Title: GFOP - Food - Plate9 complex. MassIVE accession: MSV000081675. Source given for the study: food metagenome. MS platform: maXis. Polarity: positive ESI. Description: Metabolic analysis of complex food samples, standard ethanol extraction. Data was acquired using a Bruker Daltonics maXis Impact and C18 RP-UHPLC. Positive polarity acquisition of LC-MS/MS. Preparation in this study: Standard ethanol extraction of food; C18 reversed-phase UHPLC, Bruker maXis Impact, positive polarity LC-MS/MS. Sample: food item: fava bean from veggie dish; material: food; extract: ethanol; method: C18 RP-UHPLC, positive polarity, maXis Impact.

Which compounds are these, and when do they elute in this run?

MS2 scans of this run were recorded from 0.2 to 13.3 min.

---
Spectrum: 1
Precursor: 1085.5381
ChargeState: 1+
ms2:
  309.118: 54  # C12H21O9+
  293.122: 84
  275.112: 25  # C12H19O7+
  273.097: 36  # C12H17O7+
  257.101: 24  # C12H17O6+
  239.091: 26  # C12H15O5+
  163.059: 24  # C6H11O5+
  147.065: 100  # C6H11O4+
  145.049: 22  # C6H9O4+
  129.055: 55  # C6H9O3+
-> [M+H]+ of Capsianoside ii (C50H84O25); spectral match. C=CC(C)(CCC=C(C)CCC=C(C)CCC=C(C)COC1OC(C)C(O)C(OC2OC(COC3OC(C)C(O)C(O)C3O)C(O)C(O)C2O)C1O)OC1OC(CO)C(O)C(O)C1OC1OC(CO)C(O)C(O)C1O A positional isomer or stereoisomer could give the same spectrum. Belongs to Lipids and lipid-like molecules / Prenol lipids. Observed at 5.0 min.

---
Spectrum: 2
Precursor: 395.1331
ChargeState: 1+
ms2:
  241.069: 7
  199.060: 15  # C9H11O5+
  181.048: 6
  167.034: 5  # C8H7O4+
  147.045: 22  # C9H7O2+
  138.064: 8
  137.059: 100  # C8H9O2+
  121.066: 3
  119.050: 13  # C8H7O+
  91.055: 5  # C7H7+
-> Ion C19H23O9+, likely [M+H]+ of C19H22O9; structure open. Likely class: Phenols. Estimated probability 0.97. Observed at 4.8 min.

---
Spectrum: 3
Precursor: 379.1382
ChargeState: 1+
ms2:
  225.076: 5  # C11H13O5+
  199.060: 3
  183.065: 3
  139.039: 10  # C7H7O3+
  138.063: 8
  137.059: 100  # C8H9O2+
  122.068: 2
  121.065: 18  # C8H9O+
  119.049: 11  # C8H7O+
  91.055: 6  # C7H7+
-> Ion C19H23O8+, likely [M+H]+ of C19H22O8; structure open. Likely class: Phenols. Estimated probability 0.91. Observed at 5.1 min.
Chance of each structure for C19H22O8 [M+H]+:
Oleuropein aglycone, CC=C1C(O)OC=C(C(=O)OC)C1CC(=O)OCCc1ccc(O)c(O)c1 (0.30)
2-(3,4-Dihydroxyphenylethyl)-6-epi-elenaiate, COC(=O)C1=COC(C)C(C=O)C1CC(=O)OCCc1ccc(O)c(O)c1 (0.27)
CC=C(C=O)C(CC(=O)OCCc1ccc(O)c(O)c1)C(C=O)C(=O)OC (0.03)
none of these (0.40)

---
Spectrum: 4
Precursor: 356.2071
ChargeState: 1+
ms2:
  292.190: 52  # C17H26NO3+
  207.101: 80  # C12H15O3+
  189.091: 46  # C12H13O2+
  179.106: 63  # C11H15O2+
  167.106: 36  # C10H15O2+
  161.096: 26  # C11H13O+
  137.060: 100  # C8H9O2+
  123.081: 37  # C8H11O+
  119.049: 31  # C8H7O+
  109.065: 24  # C7H9O+
-> The ion is C18H30NO6+. Estimated probability 0.99. Observed at 4.8 min.

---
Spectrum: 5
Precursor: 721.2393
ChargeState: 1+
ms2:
  293.123: 58  # C12H21O8+
  249.060: 66  # C9H13O8+
  239.092: 54  # C12H15O5+
  231.050: 71  # C9H11O7+
  147.066: 68  # C6H11O4+
  145.049: 84  # C6H9O4+
  129.055: 77  # C6H9O3+
  127.039: 100  # C6H7O3+
  105.018: 36  # C3H5O4+
  85.029: 38  # C4H5O2+
-> Ion C27H45O22+, likely [M+H]+ of C27H44O22; structure open. Likely class: Organooxygen compounds. Estimated probability 0.92. Observed at 5.0 min.

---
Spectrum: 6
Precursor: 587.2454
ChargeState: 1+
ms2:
  587.246: 95  # precursor
  544.262: 9
  543.255: 20  # C28H40NaO9+
  341.205: 3
  340.198: 21
  339.193: 100  # C20H28NaO3+
  271.040: 27
  227.049: 4
-> The ion is C29H40NaO11+. Estimated probability 0.92. Observed at 6.0 min.
